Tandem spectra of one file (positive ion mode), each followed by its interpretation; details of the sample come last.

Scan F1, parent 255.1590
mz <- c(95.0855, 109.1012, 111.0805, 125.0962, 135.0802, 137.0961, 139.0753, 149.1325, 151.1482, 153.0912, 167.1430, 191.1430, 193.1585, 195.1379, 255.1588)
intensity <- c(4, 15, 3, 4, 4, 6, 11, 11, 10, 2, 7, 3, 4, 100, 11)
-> Assigned ions: 195.1379 C12H19O2+, 109.1012 C8H13+. The ion is C14H23O4+. (p = 0.99). RT = 739 s

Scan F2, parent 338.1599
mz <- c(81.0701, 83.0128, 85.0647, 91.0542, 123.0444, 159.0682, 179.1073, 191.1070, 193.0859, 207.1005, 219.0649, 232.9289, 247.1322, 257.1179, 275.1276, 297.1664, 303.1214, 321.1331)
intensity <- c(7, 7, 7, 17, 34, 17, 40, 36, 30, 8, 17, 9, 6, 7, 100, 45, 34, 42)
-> Fragment formulas: 321.1331 C17H21O6+, 275.1276 C16H19O4+, 179.1073 C11H15O2+. C17H24NO6+; most likely C17H20O6 as [M+NH4]+. No structure assigned. (p = 0.99). RT = 718 s

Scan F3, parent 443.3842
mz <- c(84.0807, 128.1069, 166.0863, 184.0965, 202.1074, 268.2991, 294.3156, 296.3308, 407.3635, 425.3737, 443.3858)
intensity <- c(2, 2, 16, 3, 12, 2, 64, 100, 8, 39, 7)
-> Assigned ions: 425.3737 C25H49N2O3+, 296.3308 C20H42N+, 294.3156 C20H40N+. C25H51N2O4+; most likely C25H50N2O4 as [M+H]+. No structure assigned. (p = 0.94). RT = 809 s.
Structure candidates for C25H50N2O4 [M+H]+, most likely first: CCCCCCCCCCCCCCCCNCCCCNC(CCC(=O)O)C(=O)O (in silico): 16% | not listed: 84%

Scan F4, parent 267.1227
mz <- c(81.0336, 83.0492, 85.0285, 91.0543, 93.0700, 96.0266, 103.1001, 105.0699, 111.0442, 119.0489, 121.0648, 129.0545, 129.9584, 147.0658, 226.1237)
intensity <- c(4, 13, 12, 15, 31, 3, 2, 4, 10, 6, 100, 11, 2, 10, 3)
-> Assigned ions: 121.0648 C8H9O+, 93.0700 C7H9+, 91.0543 C7H7+. The ion is C14H19O5+. (p = 0.99). RT = 794 s

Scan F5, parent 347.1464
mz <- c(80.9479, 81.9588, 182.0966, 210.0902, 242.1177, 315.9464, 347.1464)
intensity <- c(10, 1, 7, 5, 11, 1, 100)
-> Not annotated. RT = 800 s

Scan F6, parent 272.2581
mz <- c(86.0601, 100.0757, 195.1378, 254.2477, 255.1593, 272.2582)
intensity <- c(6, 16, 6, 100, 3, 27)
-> Fragments: 254.2477 C16H32NO+, 100.0757 C5H10NO+, 86.0601 C4H8NO+. C16H34NO2+; most likely C16H33NO2 as [M+H]+. No structure assigned. (p = 0.80). RT = 792 s.
Structure candidates for C16H33NO2 [M+H]+, most likely first: CCCCCCCCCCCCN1CCOC(O)C1 (in silico): 11% | not listed: 89%

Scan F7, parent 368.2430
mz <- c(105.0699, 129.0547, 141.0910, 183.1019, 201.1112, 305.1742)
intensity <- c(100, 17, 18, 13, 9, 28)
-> Main product ions: 305.1742 C18H25O4+, 141.0910 C8H13O2+, 105.0699 C8H9+. The ion is C20H34NO5+. (p = 0.95). RT = 804 s

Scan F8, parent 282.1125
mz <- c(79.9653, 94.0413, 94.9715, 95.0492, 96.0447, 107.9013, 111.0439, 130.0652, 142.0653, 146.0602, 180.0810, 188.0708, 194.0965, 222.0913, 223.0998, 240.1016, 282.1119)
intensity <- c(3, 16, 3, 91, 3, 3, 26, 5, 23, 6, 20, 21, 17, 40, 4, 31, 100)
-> Fragments: 240.1016 C15H14NO2+, 222.0913 C15H12NO+, 188.0708 C11H10NO2+, 142.0653 C10H8N+, 111.0439 C6H7O2+, 95.0492 C6H7O+. The ion is C17H16NO3+. (p = 0.98). RT = 790 s

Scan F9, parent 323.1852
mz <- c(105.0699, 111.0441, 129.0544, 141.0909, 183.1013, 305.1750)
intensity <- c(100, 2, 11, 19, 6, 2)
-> Peaks explained: 183.1013 C10H15O3+, 141.0909 C8H13O2+, 129.0544 C6H9O3+, 105.0699 C8H9+. C18H27O5+; most likely C18H26O5 as [M+H]+. No structure assigned. (p = 0.97). RT = 803 s

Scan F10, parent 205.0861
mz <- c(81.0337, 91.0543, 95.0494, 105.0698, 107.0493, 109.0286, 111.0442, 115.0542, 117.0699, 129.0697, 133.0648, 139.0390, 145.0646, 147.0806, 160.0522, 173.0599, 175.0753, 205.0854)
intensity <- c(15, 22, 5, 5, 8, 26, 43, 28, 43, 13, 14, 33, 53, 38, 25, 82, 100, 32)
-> Fragments: 175.0753 C11H11O2+, 173.0599 C11H9O2+. The ion is C12H13O3+. (p = 1.00). RT = 729 s

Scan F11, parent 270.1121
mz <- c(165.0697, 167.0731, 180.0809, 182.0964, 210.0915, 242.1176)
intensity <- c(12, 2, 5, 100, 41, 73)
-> Fragments: 242.1176 C15H16NO2+, 210.0915 C14H12NO+, 182.0964 C13H12N+. C16H16NO3+; most likely C16H15NO3 as [M+H]+. No structure assigned. (p = 0.98). RT = 799 s

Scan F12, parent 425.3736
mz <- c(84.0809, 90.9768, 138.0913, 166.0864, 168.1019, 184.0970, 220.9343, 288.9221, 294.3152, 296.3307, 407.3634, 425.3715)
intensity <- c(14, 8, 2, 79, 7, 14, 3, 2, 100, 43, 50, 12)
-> Fragments: 407.3634 C25H47N2O2+, 294.3152 C20H40N+, 166.0864 C9H12NO2+. The ion is C25H49N2O3+. (p = 0.99). RT = 815 s

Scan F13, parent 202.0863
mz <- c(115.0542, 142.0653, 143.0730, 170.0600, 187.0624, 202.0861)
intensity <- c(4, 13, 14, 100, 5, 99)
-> Fragments: 170.0600 C11H8NO+, 142.0653 C10H8N+, 115.0542 C9H7+. The ion is C12H12NO2+. (p = 0.99). RT = 719 s

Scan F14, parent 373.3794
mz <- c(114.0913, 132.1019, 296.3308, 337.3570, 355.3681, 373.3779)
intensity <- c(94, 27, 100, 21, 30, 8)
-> Fragments: 355.3681 C22H47N2O+, 296.3308 C20H42N+, 132.1019 C6H14NO2+, 114.0913 C6H12NO+. C22H49N2O2+; most likely C22H48N2O2 as [M+H]+. No structure assigned. Class: Organonitrogen compounds. (p = 0.89). RT = 817 s

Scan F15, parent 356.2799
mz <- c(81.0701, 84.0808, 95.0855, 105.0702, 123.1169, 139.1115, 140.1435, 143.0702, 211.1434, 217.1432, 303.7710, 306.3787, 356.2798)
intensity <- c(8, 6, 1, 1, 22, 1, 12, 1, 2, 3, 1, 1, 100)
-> Assigned ions: 140.1435 C9H18N+, 123.1169 C9H15+, 81.0701 C6H9+. The ion is C20H38NO4+. Class: Fatty Acyls. (p = 1.00). RT = 696 s

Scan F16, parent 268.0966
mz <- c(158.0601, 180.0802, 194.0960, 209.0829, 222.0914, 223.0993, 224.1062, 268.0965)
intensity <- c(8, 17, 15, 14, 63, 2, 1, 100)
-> Fragments: 222.0914 C15H12NO+, 194.0960 C14H12N+, 180.0802 C13H10N+, 158.0601 C10H8NO+. The ion is C16H14NO3+. Possibly formed in the source. (p = 1.00). RT = 683 s

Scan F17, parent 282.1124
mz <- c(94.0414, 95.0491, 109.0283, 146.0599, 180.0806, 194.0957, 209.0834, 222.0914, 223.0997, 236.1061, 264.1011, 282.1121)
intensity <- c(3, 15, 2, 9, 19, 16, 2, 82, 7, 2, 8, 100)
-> Main product ions: 222.0914 C15H12NO+, 194.0957 C14H12N+, 180.0806 C13H10N+. C17H16NO3+; most likely C17H15NO3 as [M+H]+. No structure assigned. (p = 0.88). RT = 741 s

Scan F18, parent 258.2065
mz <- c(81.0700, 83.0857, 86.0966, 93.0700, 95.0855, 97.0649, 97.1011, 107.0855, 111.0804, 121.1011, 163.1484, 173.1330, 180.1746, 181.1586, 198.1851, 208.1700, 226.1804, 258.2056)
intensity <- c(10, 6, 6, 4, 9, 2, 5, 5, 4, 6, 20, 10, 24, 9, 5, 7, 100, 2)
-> Fragment formulas: 226.1804 C13H24NO2+, 181.1586 C12H21O+, 180.1746 C12H22N+, 173.1330 C13H17+, 163.1484 C12H19+, 81.0700 C6H9+. C14H28NO3+; most likely C14H27NO3 as [M+H]+. No structure assigned. Class: Fatty Acyls. (p = 0.99). RT = 820 s.
Structure candidates for C14H27NO3 [M+H]+, most likely first: COC(=O)CCCCCCCCCCCC(N)=O (in silico): 9% | 14-amino-14-oxotetradecanoic acid, NC(=O)CCCCCCCCCCCCC(=O)O (in silico): 3% | not listed: 88%

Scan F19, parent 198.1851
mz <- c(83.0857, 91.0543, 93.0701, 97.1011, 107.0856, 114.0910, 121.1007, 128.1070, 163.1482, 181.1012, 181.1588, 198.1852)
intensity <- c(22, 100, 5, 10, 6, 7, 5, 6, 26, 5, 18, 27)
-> Fragments: 181.1588 C12H21O+, 163.1482 C12H19+, 114.0910 C6H12NO+, 97.1011 C7H13+, 91.0543 C7H7+, 83.0857 C6H11+. The ion is C12H24NO+. (p = 0.99). RT = 686 s

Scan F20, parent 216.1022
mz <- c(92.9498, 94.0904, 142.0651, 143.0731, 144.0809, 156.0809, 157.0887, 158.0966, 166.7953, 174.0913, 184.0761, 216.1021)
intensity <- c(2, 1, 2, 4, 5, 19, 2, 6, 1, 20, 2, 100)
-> Assigned ions: 184.0761 C12H10NO+, 174.0913 C11H12NO+, 158.0966 C11H12N+, 156.0809 C11H10N+, 144.0809 C10H10N+, 142.0651 C10H8N+. C13H14NO2+; most likely C13H14NO2 as [M]+. No structure assigned. (p = 0.78). RT = 751 s.
Structure candidates for C13H14NO2 [M]+, most likely first: COC(=O)C[n+]1ccc(C)c2ccccc21 (in silico): 14% | COC(=O)C[n+]1c(C)ccc2ccccc21 (in silico): 5% | not listed: 81%

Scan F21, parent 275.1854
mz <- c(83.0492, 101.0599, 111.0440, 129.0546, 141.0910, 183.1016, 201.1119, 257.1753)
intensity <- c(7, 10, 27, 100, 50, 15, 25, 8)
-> Fragments: 141.0910 C8H13O2+, 129.0546 C6H9O3+, 111.0440 C6H7O2+. C14H27O5+; most likely C14H26O5 as [M+H]+. No structure assigned. (p = 0.99). RT = 719 s

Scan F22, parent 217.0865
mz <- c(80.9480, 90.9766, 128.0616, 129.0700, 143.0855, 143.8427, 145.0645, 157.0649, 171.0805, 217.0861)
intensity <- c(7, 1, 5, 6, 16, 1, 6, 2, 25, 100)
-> Fragment formulas: 171.0805 C12H11O+, 145.0645 C10H9O+, 143.0855 C11H11+, 129.0700 C10H9+. The ion is C13H13O3+. (p = 1.00). RT = 728 s

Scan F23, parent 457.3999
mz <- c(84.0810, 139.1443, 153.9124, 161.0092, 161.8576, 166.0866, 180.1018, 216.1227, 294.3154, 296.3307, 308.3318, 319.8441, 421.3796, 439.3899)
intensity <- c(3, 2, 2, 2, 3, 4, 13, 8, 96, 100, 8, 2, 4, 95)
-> Fragment formulas: 439.3899 C26H51N2O3+, 296.3307 C20H42N+, 294.3154 C20H40N+, 180.1018 C10H14NO2+. Best ion formula, uncertain: C26H53N2O4+. (p = 0.87). RT = 820 s

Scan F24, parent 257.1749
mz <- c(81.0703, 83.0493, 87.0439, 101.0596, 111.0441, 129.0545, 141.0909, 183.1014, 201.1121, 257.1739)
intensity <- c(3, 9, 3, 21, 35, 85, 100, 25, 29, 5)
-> Assigned ions: 141.0909 C8H13O2+, 129.0545 C6H9O3+. C14H25O4+; most likely C14H24O4 as [M+H]+. No structure assigned. (p = 0.73). RT = 719 s

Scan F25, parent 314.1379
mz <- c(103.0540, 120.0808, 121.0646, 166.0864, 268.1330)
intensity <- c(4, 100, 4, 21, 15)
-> Peaks explained: 268.1330 C17H18NO2+, 166.0864 C9H12NO2+, 120.0808 C8H10N+. C18H20NO4+; most likely C18H19NO4 as [M+H]+. No structure assigned. Class: Carboxylic acids and derivatives. (p = 0.97). RT = 679 s.
Structure candidates for C18H19NO4 [M+H]+, most likely first: O=C(NC(Cc1ccccc1)C(=O)O)C(O)Cc1ccccc1 (in silico): 14% | O=C(O)C(Cc1ccccc1)NC1OC(=O)C2C3C=CC(C3)C12: 5% | not listed: 81%

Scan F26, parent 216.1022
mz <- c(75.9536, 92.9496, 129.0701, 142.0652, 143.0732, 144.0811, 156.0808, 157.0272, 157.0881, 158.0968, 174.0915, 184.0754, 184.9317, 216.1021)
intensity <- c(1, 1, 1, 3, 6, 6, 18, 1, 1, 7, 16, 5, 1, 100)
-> Peaks explained: 174.0915 C11H12NO+, 156.0808 C11H10N+. C13H14NO2+; most likely C13H14NO2 as [M]+. No structure assigned. (p = 0.78). RT = 787 s.
Structure candidates for C13H14NO2 [M]+, most likely first: COC(=O)C[n+]1ccc(C)c2ccccc21 (in silico): 14% | COC(=O)C[n+]1c(C)ccc2ccccc21 (in silico): 5% | not listed: 81%

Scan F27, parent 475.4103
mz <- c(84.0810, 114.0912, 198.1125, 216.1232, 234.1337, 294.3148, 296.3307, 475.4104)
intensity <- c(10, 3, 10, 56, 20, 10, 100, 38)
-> Assigned ions: 296.3307 C20H42N+, 216.1232 C10H18NO4+. C26H55N2O5+; most likely C26H54N2O5 as [M+H]+. No structure assigned. Class: Organooxygen compounds. (p = 0.97). RT = 804 s.
Structure candidates for C26H54N2O5 [M+H]+, most likely first: CCCCCCCCCCCCCCCCNCCCCNCC(=O)C(O)C(O)C(O)CO (in silico): 18% | CCCCCCCCCCCCCCCCNCCCCNCC1(O)OCC(O)C(O)C1O (in silico): 4% | not listed: 78%

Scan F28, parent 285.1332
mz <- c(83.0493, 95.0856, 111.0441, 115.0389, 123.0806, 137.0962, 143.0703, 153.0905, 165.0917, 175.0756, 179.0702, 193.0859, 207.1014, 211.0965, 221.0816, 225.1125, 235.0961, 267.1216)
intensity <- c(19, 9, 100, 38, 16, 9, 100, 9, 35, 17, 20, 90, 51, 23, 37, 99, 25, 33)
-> Fragments: 143.0703 C7H11O3+, 111.0441 C6H7O2+. The ion is C14H21O6+. (p = 0.99). RT = 693 s

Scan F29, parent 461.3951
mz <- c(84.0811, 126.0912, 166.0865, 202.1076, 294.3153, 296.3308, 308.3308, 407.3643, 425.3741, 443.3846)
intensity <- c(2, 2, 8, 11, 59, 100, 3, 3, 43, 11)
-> Fragment formulas: 425.3741 C25H49N2O3+, 296.3308 C20H42N+, 294.3153 C20H40N+. Best ion formula, uncertain: C25H53N2O5+. (p = 0.51). RT = 809 s

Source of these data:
Sample origin: Serratia plymuthica
MS platform: Q-Exactive
Preparation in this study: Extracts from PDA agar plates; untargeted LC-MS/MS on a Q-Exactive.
Treatment: monoculture
Medium: PDA agar
Title: Fusarium - Serratia Interaction
Repository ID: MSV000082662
